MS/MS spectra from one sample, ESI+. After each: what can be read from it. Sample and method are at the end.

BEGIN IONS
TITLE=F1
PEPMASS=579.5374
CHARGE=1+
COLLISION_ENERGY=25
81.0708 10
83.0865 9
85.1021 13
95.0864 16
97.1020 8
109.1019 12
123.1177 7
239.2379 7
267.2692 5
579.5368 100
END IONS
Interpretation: Main product ions: 109.1019 C8H13+, 97.1020 C7H13+, 95.0864 C7H11+, 85.1021 C6H13+, 83.0865 C6H11+, 81.0708 C6H9+. Ion formula C37H71O4+; adduct and structure open. Likely class: Glycerolipids. (p = 0.99). RT 19.7 min.

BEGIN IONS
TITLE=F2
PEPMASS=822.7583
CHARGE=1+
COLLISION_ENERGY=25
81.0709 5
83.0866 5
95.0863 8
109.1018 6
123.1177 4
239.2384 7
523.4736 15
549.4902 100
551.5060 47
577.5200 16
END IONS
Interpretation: Fragments: 551.5060 C35H67O4+, 95.0863 C7H11+. triacylglycerol; TG 48:1; C51H96O6; [M+NH4]+. Sum composition; the individual chains are not resolved. RT 19.7 min.

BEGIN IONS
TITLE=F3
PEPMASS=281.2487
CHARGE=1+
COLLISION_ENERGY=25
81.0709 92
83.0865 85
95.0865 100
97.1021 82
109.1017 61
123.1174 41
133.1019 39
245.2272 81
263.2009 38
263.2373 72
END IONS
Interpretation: Fragment formulas: 95.0865 C7H11+, 83.0865 C6H11+, 81.0709 C6H9+. Ion formula C18H33O2+; adduct and structure open. Likely class: Fatty Acyls. (p = 1.00). RT 19.7 min.

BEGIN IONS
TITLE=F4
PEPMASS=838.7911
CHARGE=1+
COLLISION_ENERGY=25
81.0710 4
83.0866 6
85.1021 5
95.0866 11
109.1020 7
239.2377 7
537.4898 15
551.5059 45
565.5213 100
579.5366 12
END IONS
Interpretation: Assigned ions: 109.1020 C8H13+, 95.0866 C7H11+, 85.1021 C6H13+, 83.0866 C6H11+. Level 3: TG 49:0 | C52H100O6 | [M+NH4]+. RT 19.7 min.

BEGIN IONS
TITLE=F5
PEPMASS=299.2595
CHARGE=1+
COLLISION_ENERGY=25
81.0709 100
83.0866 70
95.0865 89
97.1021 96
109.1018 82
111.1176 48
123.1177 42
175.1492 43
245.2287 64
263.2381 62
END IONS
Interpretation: Assigned ions: 97.1021 C7H13+, 81.0709 C6H9+. Ion formula C18H35O3+; adduct and structure open. (p = 1.00). RT 19.7 min.

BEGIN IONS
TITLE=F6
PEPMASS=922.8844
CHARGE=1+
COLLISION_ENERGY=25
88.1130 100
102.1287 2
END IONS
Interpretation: Ion formula C58H116NO6+; adduct and structure open. Likely class: Glycerolipids. (p = 0.97). RT 19.7 min.

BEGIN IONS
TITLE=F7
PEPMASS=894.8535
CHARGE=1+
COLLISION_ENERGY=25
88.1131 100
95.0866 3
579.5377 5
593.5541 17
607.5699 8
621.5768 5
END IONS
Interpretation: Peaks explained: 607.5699 C39H75O4+, 593.5541 C38H73O4+, 579.5377 C37H71O4+. Ion formula C56H112NO6+; adduct and structure open. Likely class: Glycerolipids. (p = 0.99). RT 19.7 min.

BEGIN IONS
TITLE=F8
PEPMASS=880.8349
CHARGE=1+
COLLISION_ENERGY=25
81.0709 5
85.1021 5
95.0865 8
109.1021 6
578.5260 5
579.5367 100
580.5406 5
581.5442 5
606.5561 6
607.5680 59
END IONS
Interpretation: Assigned ions: 109.1021 C8H13+, 95.0865 C7H11+, 85.1021 C6H13+, 81.0709 C6H9+. Level 3: TG 52:0 | C55H106O6 | [M+NH4]+. Only the total of carbons and double bonds is known. RT 19.7 min.

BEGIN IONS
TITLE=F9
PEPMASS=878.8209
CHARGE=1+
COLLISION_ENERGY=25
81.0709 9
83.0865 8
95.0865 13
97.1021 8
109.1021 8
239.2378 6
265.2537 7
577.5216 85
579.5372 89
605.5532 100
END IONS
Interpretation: Fragment formulas: 605.5532 C39H73O4+, 109.1021 C8H13+, 97.1021 C7H13+, 95.0865 C7H11+, 83.0865 C6H11+, 81.0709 C6H9+. triacylglycerol; TG 52:1; C55H104O6; [M+NH4]+. Sum composition; the individual chains are not resolved. RT 19.7 min.

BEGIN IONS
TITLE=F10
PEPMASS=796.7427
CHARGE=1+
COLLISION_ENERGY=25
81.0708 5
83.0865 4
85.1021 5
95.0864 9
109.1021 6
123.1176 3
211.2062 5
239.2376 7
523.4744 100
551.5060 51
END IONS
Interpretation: Fragments: 551.5060 C35H67O4+, 109.1021 C8H13+, 95.0864 C7H11+, 81.0708 C6H9+. [M+NH4]+ of TG 46:0, C49H94O6 (rule-based lipid annotation). Only the total of carbons and double bonds is known. RT 19.7 min.

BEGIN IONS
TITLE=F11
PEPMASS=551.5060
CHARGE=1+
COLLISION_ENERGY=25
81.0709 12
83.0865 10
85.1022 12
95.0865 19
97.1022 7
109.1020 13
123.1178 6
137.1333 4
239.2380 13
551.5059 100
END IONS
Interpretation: Main product ions: 239.2380 C16H31O+, 109.1020 C8H13+, 95.0865 C7H11+, 85.1022 C6H13+. Ion formula C35H67O4+; adduct and structure open. Likely class: Glycerolipids. (p = 1.00) May be an in-source fragment of F10. RT 19.7 min.

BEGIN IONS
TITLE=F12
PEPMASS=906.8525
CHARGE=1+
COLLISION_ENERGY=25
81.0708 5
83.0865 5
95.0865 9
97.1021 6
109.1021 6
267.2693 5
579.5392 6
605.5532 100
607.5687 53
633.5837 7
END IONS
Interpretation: Peaks explained: 605.5532 C39H73O4+, 109.1021 C8H13+, 97.1021 C7H13+, 95.0865 C7H11+. Level 3: TG 54:1 | C57H108O6 | [M+NH4]+. RT 19.8 min.

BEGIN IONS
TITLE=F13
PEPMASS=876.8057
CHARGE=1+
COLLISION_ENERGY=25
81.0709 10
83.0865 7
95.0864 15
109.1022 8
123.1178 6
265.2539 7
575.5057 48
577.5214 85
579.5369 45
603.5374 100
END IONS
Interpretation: Assigned ions: 603.5374 C39H71O4+, 109.1022 C8H13+, 95.0864 C7H11+, 81.0709 C6H9+. Level 3: TG 52:2 | C55H102O6 | [M+NH4]+. RT 19.8 min.

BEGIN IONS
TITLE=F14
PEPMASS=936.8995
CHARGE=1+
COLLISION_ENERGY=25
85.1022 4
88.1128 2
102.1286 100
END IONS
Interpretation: Ion formula C59H118NO6+; adduct and structure open. (p = 0.99). RT 19.8 min.

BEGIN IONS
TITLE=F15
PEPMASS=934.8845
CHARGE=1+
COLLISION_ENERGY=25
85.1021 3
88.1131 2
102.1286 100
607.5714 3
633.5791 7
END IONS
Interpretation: Ion formula C59H116NO6+; adduct and structure open. (p = 0.98). RT 19.8 min.

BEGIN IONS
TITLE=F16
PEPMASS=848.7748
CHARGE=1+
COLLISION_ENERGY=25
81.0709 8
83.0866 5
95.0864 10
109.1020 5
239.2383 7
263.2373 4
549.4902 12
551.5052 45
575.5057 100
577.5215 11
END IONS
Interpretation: Assigned ions: 95.0864 C7H11+, 81.0709 C6H9+. triacylglycerol; TG 50:2; C53H98O6; [M+NH4]+. RT 19.8 min.

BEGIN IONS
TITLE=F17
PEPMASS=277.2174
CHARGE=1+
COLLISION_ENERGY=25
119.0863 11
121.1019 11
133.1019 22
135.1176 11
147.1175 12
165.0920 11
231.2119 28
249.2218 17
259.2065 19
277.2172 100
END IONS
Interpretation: Main product ions: 231.2119 C17H27+, 147.1175 C11H15+, 133.1019 C10H13+. Ion formula C18H29O2+; adduct and structure open. (p = 1.00). RT 19.8 min.

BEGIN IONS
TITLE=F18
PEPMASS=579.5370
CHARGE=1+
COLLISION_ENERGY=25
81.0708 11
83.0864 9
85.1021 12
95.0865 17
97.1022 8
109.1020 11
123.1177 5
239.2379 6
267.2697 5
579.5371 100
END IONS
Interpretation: Fragments: 109.1020 C8H13+, 97.1022 C7H13+, 95.0865 C7H11+, 85.1021 C6H13+, 83.0864 C6H11+, 81.0708 C6H9+. Ion formula C37H71O4+; adduct and structure open. Likely class: Glycerolipids. (p = 0.99). RT 19.8 min.

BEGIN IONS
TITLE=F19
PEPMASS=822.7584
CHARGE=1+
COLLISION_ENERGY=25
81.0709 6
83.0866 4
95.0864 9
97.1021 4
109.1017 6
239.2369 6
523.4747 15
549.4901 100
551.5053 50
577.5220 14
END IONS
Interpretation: Main product ions: 577.5220 C37H69O4+, 523.4747 C33H63O4+, 95.0864 C7H11+, 81.0709 C6H9+. Level 3: TG 48:1 | C51H96O6 | [M+NH4]+. RT 19.8 min.

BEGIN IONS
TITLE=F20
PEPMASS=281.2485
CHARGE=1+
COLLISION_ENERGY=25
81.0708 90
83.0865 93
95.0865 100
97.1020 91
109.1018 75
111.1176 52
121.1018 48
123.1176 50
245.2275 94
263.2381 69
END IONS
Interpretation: Fragment formulas: 245.2275 C18H29+, 97.1020 C7H13+, 95.0865 C7H11+, 83.0865 C6H11+. Ion formula C18H33O2+; adduct and structure open. (p = 1.00). RT 19.8 min.

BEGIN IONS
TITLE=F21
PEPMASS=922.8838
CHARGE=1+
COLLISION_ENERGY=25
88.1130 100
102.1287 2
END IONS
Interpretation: Ion formula C58H116NO6+; adduct and structure open. Likely class: Glycerolipids. (p = 0.99). RT 19.8 min.

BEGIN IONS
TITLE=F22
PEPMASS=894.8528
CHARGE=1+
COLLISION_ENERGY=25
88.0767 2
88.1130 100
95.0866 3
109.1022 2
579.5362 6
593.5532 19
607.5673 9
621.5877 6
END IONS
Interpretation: Ion formula C56H112NO6+; adduct and structure open. Likely class: Glycerolipids. (p = 0.99). RT 19.8 min.

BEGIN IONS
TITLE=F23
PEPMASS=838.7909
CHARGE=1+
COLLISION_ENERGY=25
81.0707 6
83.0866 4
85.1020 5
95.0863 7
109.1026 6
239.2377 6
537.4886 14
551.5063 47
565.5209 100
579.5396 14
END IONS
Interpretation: Fragment formulas: 579.5396 C37H71O4+, 551.5063 C35H67O4+, 109.1026 C8H13+, 95.0863 C7H11+, 85.1020 C6H13+, 81.0707 C6H9+. [M+NH4]+ of TG 49:0, C52H100O6 (rule-based lipid annotation). Sum composition; the individual chains are not resolved. RT 19.8 min.

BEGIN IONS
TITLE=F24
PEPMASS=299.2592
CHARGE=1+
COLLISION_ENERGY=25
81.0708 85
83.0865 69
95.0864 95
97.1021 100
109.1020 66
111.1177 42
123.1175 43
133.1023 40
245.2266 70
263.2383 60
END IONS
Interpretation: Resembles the [M+H]+ spectrum of FA 18:2 (m/z 281.2475); the precursor differs by +H2O. That gives C18H35O3+. Likely change: water added: a hydrated form, or a less dehydrated ion of the same compound. The formula is firmer than the structure. RT 19.8 min.

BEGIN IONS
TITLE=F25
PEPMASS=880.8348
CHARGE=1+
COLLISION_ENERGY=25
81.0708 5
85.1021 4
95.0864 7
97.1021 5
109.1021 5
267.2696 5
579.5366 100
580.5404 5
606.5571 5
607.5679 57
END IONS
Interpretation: Fragment formulas: 109.1021 C8H13+, 95.0864 C7H11+. [M+NH4]+ of TG 52:0, C55H106O6 (rule-based lipid annotation). RT 19.8 min.

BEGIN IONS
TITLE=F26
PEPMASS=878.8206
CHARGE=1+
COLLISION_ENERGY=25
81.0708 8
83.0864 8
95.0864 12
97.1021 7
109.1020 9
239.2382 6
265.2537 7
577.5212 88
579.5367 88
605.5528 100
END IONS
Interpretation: Fragment formulas: 109.1020 C8H13+, 95.0864 C7H11+, 83.0864 C6H11+, 81.0708 C6H9+. Level 3: TG 52:1 | C55H104O6 | [M+NH4]+. RT 19.8 min.

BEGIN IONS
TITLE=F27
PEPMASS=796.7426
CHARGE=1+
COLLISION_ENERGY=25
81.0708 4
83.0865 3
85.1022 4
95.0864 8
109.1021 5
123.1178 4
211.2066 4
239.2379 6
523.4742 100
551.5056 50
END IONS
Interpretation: Fragment formulas: 239.2379 C16H31O+, 211.2066 C14H27O+, 109.1021 C8H13+, 95.0864 C7H11+, 81.0708 C6H9+. [M+NH4]+ of TG 46:0, C49H94O6 (rule-based lipid annotation). Sum composition; the individual chains are not resolved. RT 19.8 min.

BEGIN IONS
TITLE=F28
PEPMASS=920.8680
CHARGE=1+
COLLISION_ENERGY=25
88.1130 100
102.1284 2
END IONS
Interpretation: Ion formula C58H114NO6+; adduct and structure open. Likely class: Glycerolipids. (p = 0.94). RT 19.8 min.

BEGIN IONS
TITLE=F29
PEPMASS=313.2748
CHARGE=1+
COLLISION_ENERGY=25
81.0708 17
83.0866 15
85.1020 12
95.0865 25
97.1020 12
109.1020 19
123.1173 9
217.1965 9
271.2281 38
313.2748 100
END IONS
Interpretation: Main product ions: 271.2281 C16H31O3+, 109.1020 C8H13+, 95.0865 C7H11+, 81.0708 C6H9+. Ion formula C19H37O3+; adduct and structure open. (p = 0.99). RT 19.9 min.

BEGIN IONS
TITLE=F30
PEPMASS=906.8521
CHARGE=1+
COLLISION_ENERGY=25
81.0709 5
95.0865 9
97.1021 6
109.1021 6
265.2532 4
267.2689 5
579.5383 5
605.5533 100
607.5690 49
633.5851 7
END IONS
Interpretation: Fragments: 633.5851 C41H77O4+, 607.5690 C39H75O4+, 605.5533 C39H73O4+, 95.0865 C7H11+. triacylglycerol; TG 54:1; C57H108O6; [M+NH4]+. RT 19.9 min.

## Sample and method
Sample origin: Mus musculus
Instrument: Thermo Q Exactive Plus Orbitrap
Study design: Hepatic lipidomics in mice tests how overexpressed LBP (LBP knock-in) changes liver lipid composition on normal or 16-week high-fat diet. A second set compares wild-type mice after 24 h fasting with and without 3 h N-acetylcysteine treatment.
Genotype: wild type
Method: positive mode, reversed phase C18
Treatment: high-fat diet
Time: 16 weeks
Material: liver
Title: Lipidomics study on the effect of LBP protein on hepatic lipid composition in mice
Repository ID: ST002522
